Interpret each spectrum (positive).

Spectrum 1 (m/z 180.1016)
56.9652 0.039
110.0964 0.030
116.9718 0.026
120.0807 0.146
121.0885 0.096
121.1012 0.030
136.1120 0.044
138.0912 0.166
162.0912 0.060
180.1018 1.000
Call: Ion formula C10H14NO2+; adduct and structure open. Confidence 0.99. Retention 5.1 min.
Annotated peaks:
  110.0964: C7H12N+
  120.0807: C8H10N+
  121.0885: C8H11N+•
  121.1012: C9H13+
  136.1120: C9H14N+
  138.0912: C8H12NO+
  162.0912: C10H12NO+
  180.1018: C10H14NO2+ precursor

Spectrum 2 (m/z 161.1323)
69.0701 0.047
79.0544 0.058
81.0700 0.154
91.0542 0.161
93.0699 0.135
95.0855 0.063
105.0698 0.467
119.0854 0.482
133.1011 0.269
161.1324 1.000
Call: Ion formula C12H17+; adduct and structure open. Confidence 0.99. Retention 5.1 min.
Annotated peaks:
  69.0701: C5H9+
  79.0544: C6H7+
  81.0700: C6H9+
  91.0542: C7H7+
  93.0699: C7H9+
  95.0855: C7H11+
  105.0698: C8H9+
  119.0854: C9H11+
  133.1011: C10H13+
  161.1324: C12H17+ precursor

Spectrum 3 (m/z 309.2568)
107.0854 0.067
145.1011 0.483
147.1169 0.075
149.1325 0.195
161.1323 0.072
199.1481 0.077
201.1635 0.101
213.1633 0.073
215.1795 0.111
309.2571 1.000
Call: Ion formula C23H33+; adduct and structure open. Possibly formed in the source. Confidence 0.96. Retention 5.4 min.
Annotated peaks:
  107.0854: C8H11+
  145.1011: C11H13+
  147.1169: C11H15+
  149.1325: C11H17+
  161.1323: C12H17+
  199.1481: C15H19+
  201.1635: C15H21+
  213.1633: C16H21+
  215.1795: C16H23+
  309.2571: C23H33+ precursor

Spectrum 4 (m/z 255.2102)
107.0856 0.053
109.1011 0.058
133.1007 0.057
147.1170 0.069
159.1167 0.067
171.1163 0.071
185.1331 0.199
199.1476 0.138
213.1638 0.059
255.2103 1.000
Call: Ion formula C19H27+; adduct and structure open. Confidence 0.99. Retention 5.1 min.
Annotated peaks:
  107.0856: C8H11+
  109.1011: C8H13+
  133.1007: C10H13+
  147.1170: C11H15+
  159.1167: C12H15+
  171.1163: C13H15+
  185.1331: C14H17+
  199.1476: C15H19+
  213.1638: C16H21+
  255.2103: C19H27+ precursor

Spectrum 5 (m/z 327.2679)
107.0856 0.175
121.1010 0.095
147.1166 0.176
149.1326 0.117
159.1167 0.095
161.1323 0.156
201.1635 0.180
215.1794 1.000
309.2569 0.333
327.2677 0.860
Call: Ion formula C23H35O+; adduct and structure open. Confidence 1.00. Retention 5.1 min.
Annotated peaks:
  107.0856: C8H11+
  121.1010: C9H13+
  147.1166: C11H15+
  149.1326: C11H17+
  159.1167: C12H15+
  161.1323: C12H17+
  201.1635: C15H21+
  215.1794: C16H23+
  309.2569: C23H33+
  327.2677: C23H35O+ precursor
Ranked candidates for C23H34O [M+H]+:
  C=C1C=CCC23CCC4C(CCC5CC(O)CCC54C)C2CCC13 (7%)
  C#CC(C)C1CCC2C3CC=C4CC(O)CCC4(C)C3CCC12C (6%)
  CC1CC(O)CC2CCC3=C4CCC5CCCCC5C4=CCC3C12 (3%)
  other (84%)

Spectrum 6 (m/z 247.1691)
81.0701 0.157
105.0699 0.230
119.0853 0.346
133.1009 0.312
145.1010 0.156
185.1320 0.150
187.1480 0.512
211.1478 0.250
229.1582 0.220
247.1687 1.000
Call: Level 3: related to the [M+H-H2O]+ ion of 7-methylidene-10-oxo-4-propan-2-ylundec-5-enoic acid, C=C(C=CC(CCC(=O)O)C(C)C)CCC(C)=O, with +C (+12.0000 Da). Ion formula C16H23O2+. Treat the relationship as a lead only. Retention 5.7 min.
Annotated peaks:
  81.0701: C6H9+
  105.0699: C8H9+
  119.0853: C9H11+
  133.1009: C10H13+
  145.1010: C11H13+
  185.1320: C14H17+
  187.1480: C14H19+
  211.1478: C16H19+
  229.1582: C16H21O+
  247.1687: C16H23O2+ precursor

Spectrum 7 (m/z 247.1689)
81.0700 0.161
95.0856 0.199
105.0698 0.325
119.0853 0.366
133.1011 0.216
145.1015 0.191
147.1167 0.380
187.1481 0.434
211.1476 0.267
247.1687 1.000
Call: Ion formula C16H23O2+; adduct and structure open. Confidence 1.00. Retention 5.1 min.
Annotated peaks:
  81.0700: C6H9+
  95.0856: C7H11+
  105.0698: C8H9+
  119.0853: C9H11+
  133.1011: C10H13+
  145.1015: C11H13+
  147.1167: C11H15+
  187.1481: C14H19+
  211.1476: C16H19+
  247.1687: C16H23O2+ precursor

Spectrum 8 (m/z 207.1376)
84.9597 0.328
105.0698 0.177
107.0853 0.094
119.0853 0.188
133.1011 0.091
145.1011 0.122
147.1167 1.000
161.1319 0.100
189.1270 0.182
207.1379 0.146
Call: Ion formula C13H19O2+; adduct and structure open. Confidence 1.00. Retention 5.1 min.
Annotated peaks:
  105.0698: C8H9+
  107.0853: C8H11+
  119.0853: C9H11+
  133.1011: C10H13+
  145.1011: C11H13+
  147.1167: C11H15+
  161.1319: C12H17+
  189.1270: C13H17O+
  207.1379: C13H19O2+ precursor

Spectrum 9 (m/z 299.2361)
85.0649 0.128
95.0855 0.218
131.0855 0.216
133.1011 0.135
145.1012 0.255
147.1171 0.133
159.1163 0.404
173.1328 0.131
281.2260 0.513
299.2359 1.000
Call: Ion formula C21H31O+; adduct and structure open. Confidence 1.00. Retention 5.3 min.
Annotated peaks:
  85.0649: C5H9O+
  95.0855: C7H11+
  131.0855: C10H11+
  133.1011: C10H13+
  145.1012: C11H13+
  147.1171: C11H15+
  159.1163: C12H15+
  173.1328: C13H17+
  281.2260: C21H29+
  299.2359: C21H31O+ precursor

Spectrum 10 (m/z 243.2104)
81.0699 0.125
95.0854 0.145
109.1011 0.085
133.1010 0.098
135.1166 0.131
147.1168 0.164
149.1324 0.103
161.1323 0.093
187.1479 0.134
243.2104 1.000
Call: Ion formula C18H27+; adduct and structure open. Confidence 1.00. Retention 5.1 min.
Annotated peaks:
  81.0699: C6H9+
  95.0854: C7H11+
  109.1011: C8H13+
  133.1010: C10H13+
  135.1166: C10H15+
  147.1168: C11H15+
  149.1324: C11H17+
  161.1323: C12H17+
  187.1479: C14H19+
  243.2104: C18H27+ precursor

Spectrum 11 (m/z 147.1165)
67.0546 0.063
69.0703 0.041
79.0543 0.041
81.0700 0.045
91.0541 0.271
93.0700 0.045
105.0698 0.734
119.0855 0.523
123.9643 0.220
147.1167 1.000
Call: Ion formula C11H15+; adduct and structure open. Confidence 1.00. Retention 5.1 min.
Annotated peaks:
  67.0546: C5H7+
  69.0703: C5H9+
  79.0543: C6H7+
  81.0700: C6H9+
  91.0541: C7H7+
  93.0700: C7H9+
  105.0698: C8H9+
  119.0855: C9H11+
  147.1167: C11H15+ precursor

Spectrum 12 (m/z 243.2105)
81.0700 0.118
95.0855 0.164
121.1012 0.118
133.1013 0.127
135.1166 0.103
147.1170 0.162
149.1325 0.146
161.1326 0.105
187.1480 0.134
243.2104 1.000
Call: Ion formula C18H27+; adduct and structure open. Confidence 1.00. Retention 5.7 min.
Annotated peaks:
  81.0700: C6H9+
  95.0855: C7H11+
  121.1012: C9H13+
  133.1013: C10H13+
  135.1166: C10H15+
  147.1170: C11H15+
  149.1325: C11H17+
  161.1326: C12H17+
  187.1480: C14H19+
  243.2104: C18H27+ precursor

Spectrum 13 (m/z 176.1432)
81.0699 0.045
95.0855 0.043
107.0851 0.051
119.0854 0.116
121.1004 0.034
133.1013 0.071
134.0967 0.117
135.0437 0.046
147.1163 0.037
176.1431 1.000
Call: Ion formula C12H18N+; adduct and structure open. Confidence 0.99. Retention 5.0 min.
Annotated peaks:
  81.0699: C6H9+
  95.0855: C7H11+
  107.0851: C8H11+
  119.0854: C9H11+
  121.1004: C9H13+
  133.1013: C10H13+
  134.0967: C9H12N+
  147.1163: C11H15+
  176.1431: C12H18N+ precursor

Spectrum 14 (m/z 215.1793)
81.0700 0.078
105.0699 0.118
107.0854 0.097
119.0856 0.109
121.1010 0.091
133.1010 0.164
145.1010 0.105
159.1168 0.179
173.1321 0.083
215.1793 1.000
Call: Ion formula C16H23+; adduct and structure open. Confidence 1.00. Retention 5.1 min.
Annotated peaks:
  81.0700: C6H9+
  105.0699: C8H9+
  107.0854: C8H11+
  119.0856: C9H11+
  121.1010: C9H13+
  133.1010: C10H13+
  145.1010: C11H13+
  159.1168: C12H15+
  173.1321: C13H17+
  215.1793: C16H23+ precursor

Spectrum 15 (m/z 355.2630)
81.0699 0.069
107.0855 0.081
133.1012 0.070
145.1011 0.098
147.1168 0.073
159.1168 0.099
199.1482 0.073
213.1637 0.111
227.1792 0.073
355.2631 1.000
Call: Ion formula C24H35O2+; adduct and structure open. Confidence 1.00. Retention 5.0 min.
Annotated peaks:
  81.0699: C6H9+
  107.0855: C8H11+
  133.1012: C10H13+
  145.1011: C11H13+
  147.1168: C11H15+
  159.1168: C12H15+
  199.1482: C15H19+
  213.1637: C16H21+
  227.1792: C17H23+
  355.2631: C24H35O2+ precursor

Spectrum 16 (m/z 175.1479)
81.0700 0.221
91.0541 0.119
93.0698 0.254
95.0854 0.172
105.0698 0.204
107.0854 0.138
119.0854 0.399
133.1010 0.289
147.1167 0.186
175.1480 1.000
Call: Ion formula C13H19+; adduct and structure open. Confidence 1.00. Retention 5.1 min.
Annotated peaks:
  81.0700: C6H9+
  91.0541: C7H7+
  93.0698: C7H9+
  95.0854: C7H11+
  105.0698: C8H9+
  107.0854: C8H11+
  119.0854: C9H11+
  133.1010: C10H13+
  147.1167: C11H15+
  175.1480: C13H19+ precursor

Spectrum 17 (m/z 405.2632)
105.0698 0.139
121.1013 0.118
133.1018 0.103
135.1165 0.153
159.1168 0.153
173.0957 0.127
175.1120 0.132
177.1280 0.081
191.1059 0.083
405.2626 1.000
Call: Ion formula C24H37O5+; adduct and structure open. Class: Steroids and steroid derivatives. Confidence 0.97. Retention 5.2 min.
Annotated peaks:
  105.0698: C8H9+
  121.1013: C9H13+
  133.1018: C10H13+
  135.1165: C10H15+
  159.1168: C12H15+
  173.0957: C12H13O+
  175.1120: C12H15O+
  177.1280: C12H17O+
  191.1059: C12H15O2+
  405.2626: C24H37O5+ precursor
Ranked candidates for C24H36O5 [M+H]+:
  2beta,3beta-Dihydroxy-6-oxo-5alpha-chol-7-en-24-oic acid, CC(CCC(=O)O)C1CCC2C3=CC(=O)C4CC(O)C(O)CC4(C)C3CCC21C (24%)
  6,7-diketolithocholic acid, CC(CCC(=O)O)C1CCC2C3C(=O)C(=O)C4CC(O)CCC4(C)C3CCC12C (9%)
  CC(CCC(=O)O)C1CCC2C3CCC4=CC(=O)C(O)(O)CC4(C)C3CCC12C (3%)
  other (64%)

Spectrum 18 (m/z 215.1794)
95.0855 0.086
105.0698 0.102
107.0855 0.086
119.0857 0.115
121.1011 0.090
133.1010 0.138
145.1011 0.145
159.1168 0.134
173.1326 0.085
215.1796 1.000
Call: Ion formula C16H23+; adduct and structure open. Confidence 1.00. Retention 5.7 min.
Annotated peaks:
  95.0855: C7H11+
  105.0698: C8H9+
  107.0855: C8H11+
  119.0857: C9H11+
  121.1011: C9H13+
  133.1010: C10H13+
  145.1011: C11H13+
  159.1168: C12H15+
  173.1326: C13H17+
  215.1796: C16H23+ precursor

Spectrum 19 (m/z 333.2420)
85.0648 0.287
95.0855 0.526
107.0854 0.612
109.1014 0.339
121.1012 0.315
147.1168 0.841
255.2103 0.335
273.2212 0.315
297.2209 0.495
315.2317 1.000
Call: Ion C21H33O3+, likely [M+H]+ of C21H32O3; structure open. Confidence 0.87. Retention 5.0 min.
Annotated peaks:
  85.0648: C5H9O+
  95.0855: C7H11+
  107.0854: C8H11+
  109.1014: C8H13+
  121.1012: C9H13+
  147.1168: C11H15+
  255.2103: C19H27+
  273.2212: C19H29O+
  297.2209: C21H29O+
  315.2317: C21H31O2+
Ranked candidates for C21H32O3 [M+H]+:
  Alfaxalone, CC(=O)C1CCC2C3CCC4CC(O)CCC4(C)C3C(=O)CC12C (24%)
  CC(=O)C1CCC2C3CCC4CCC(O)CC4(C)C3C(=O)CC12C (6%)
  CC(=O)C1CCC2C3CCC4CCCC(O)C4(C)C3C(=O)CC12C (5%)
  CC(=O)C1CCC2C3CCC4CC(O)C(=O)CC4(C)C3CCC12C (5%)
  CC(=O)C1CCC2(C)C(CCC3C4CCC(=O)OC4(C)CCC32)C1 (in silico) (3%)
  other (57%)

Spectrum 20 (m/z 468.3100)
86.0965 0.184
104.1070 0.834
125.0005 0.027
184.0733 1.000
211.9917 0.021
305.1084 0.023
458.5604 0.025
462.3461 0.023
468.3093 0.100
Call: lysophosphatidylcholine; LPC 14:0; C22H46NO7P; [M+H]+. Retention 5.6 min.
Annotated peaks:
  86.0965: C5H12N+
  104.1070: C5H14NO+
  184.0733: C5H15NO4P+
  468.3093: C22H47NO7P+ precursor

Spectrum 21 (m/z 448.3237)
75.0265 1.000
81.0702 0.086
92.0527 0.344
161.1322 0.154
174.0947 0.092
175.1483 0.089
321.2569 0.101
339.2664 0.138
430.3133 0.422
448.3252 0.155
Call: Level 3: related to the [M+H-H2O]+ ion of Met-CDCA, CSCCC(NC(=O)CCC(C)C1CCC2C3C(O)CC4CC(O)CCC4(C)C3CCC12C)C(=O)O, with -C2H2O2 (-58.0055 Da). Ion formula C27H46NO2S+. The link is tentative. Retention 5.3 min.
Annotated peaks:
  75.0265: C3H7S+
  81.0702: C6H9+
  92.0527: C3H10NS+
  161.1322: C12H17+
  174.0947: C8H16NOS+
  175.1483: C13H19+
  321.2569: C24H33+
  430.3133: C27H44NOS+
  448.3252: C27H46NO2S+ precursor

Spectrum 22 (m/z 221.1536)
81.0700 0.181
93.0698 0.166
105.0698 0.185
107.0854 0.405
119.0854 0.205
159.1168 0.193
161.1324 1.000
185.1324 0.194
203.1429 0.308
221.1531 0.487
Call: Ion formula C14H21O2+; adduct and structure open. Confidence 1.00. Retention 5.1 min.
Annotated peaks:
  81.0700: C6H9+
  93.0698: C7H9+
  105.0698: C8H9+
  107.0854: C8H11+
  119.0854: C9H11+
  159.1168: C12H15+
  161.1324: C12H17+
  185.1324: C14H17+
  203.1429: C14H19O+
  221.1531: C14H21O2+ precursor

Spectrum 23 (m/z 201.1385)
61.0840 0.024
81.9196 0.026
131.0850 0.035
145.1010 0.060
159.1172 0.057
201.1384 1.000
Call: Ion C13H17N2+, likely [M+H]+ of C13H16N2; structure open. Confidence 0.92. Retention 5.0 min.
Annotated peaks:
  131.0850: C10H11+
  145.1010: C11H13+
  159.1172: C12H15+
  201.1384: C13H17N2+ precursor
Ranked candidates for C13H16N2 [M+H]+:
  tetrahydrozoline, c1ccc2c(c1)CCCC2C1=NCCN1 (44%)
  Cc1ccc2c(c1)CCC2C1=NCCN1 (3%)
  other (53%)

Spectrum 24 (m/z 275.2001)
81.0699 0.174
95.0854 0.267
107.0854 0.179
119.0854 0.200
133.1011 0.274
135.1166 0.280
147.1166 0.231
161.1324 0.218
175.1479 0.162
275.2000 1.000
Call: Ion formula C18H27O2+; adduct and structure open. Confidence 1.00. Retention 5.1 min.
Annotated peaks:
  81.0699: C6H9+
  95.0854: C7H11+
  107.0854: C8H11+
  119.0854: C9H11+
  133.1011: C10H13+
  135.1166: C10H15+
  147.1166: C11H15+
  161.1324: C12H17+
  175.1479: C13H19+
  275.2000: C18H27O2+ precursor

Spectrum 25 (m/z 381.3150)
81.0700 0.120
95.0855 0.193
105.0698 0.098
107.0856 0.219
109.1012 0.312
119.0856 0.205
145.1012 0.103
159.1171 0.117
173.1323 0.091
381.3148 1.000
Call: Ion formula C27H41O+; adduct and structure open. Confidence 1.00. Retention 5.1 min.
Annotated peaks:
  81.0700: C6H9+
  95.0855: C7H11+
  105.0698: C8H9+
  107.0856: C8H11+
  109.1012: C8H13+
  119.0856: C9H11+
  145.1012: C11H13+
  159.1171: C12H15+
  173.1323: C13H17+
  381.3148: C27H41O+ precursor
Ranked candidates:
  Secalciferol, C=C1CCC(O)CC1=CC=C1CCCC2(C)C1CCC2C(C)CCC(O)C(C)(C)O as [M+H-2H2O]+ (7%)
  C=C(C)C=CC=C(C)C1=CCC2C3CCC4CC(O)CCC4(C)C3CCC12C as [M+H]+ (6%)
  other (87%)

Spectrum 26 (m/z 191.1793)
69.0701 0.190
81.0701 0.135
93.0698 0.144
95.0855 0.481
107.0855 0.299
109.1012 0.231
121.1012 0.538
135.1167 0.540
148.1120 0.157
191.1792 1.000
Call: Ion formula C14H23+; adduct and structure open. Confidence 1.00. Retention 5.6 min.
Annotated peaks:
  69.0701: C5H9+
  81.0701: C6H9+
  93.0698: C7H9+
  95.0855: C7H11+
  107.0855: C8H11+
  109.1012: C8H13+
  121.1012: C9H13+
  135.1167: C10H15+
  191.1792: C14H23+ precursor

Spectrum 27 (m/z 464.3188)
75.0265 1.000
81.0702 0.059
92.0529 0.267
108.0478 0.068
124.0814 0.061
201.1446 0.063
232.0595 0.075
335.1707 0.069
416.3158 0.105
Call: Ion C27H46NO3S+, likely [M+H]+ of C27H45NO3S; structure open. Confidence 0.92. Retention 4.9 min.
Annotated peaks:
  75.0265: C3H7S+
  81.0702: C6H9+
  92.0529: C3H10NS+
  108.0478: C3H10NOS+
  416.3158: C26H42NO3+
Ranked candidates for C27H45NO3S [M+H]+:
  CSCCNC(=O)CCC(C)C1CCC2C3C(=O)CC4CC(O)CCC4(C)C3CCC12C (in silico) (15%)
  other (85%)

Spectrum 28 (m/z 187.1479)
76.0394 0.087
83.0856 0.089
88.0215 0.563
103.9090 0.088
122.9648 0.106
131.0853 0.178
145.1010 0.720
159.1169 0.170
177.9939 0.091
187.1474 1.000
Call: Ion formula C14H19+; adduct and structure open. Confidence 1.00. Retention 5.5 min.
Annotated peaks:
  83.0856: C6H11+
  131.0853: C10H11+
  145.1010: C11H13+
  159.1169: C12H15+
  187.1474: C14H19+ precursor

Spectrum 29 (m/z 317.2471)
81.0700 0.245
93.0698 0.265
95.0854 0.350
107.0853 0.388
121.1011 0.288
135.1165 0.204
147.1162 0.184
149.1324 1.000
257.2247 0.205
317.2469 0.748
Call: Ion formula C21H33O2+; adduct and structure open. Confidence 1.00. Retention 5.3 min.
Annotated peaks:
  81.0700: C6H9+
  93.0698: C7H9+
  95.0854: C7H11+
  107.0853: C8H11+
  121.1011: C9H13+
  135.1165: C10H15+
  147.1162: C11H15+
  149.1324: C11H17+
  317.2469: C21H33O2+ precursor

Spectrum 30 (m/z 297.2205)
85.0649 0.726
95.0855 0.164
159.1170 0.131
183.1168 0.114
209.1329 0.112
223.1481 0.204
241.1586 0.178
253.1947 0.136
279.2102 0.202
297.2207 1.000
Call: Ion formula C21H29O+; adduct and structure open. Confidence 0.96. Retention 5.0 min.
Annotated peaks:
  85.0649: C5H9O+
  95.0855: C7H11+
  159.1170: C12H15+
  183.1168: C14H15+
  209.1329: C16H17+
  223.1481: C17H19+
  241.1586: C17H21O+
  253.1947: C19H25+
  279.2102: C21H27+
  297.2207: C21H29O+ precursor

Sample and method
Organism: Rattus
Instrument: Q Exactive
Preparation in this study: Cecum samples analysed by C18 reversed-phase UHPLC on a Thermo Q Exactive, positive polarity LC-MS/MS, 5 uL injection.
Material: cecum
Method: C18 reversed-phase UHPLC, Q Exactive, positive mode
Data set: SEED - Rat Cecum
MassIVE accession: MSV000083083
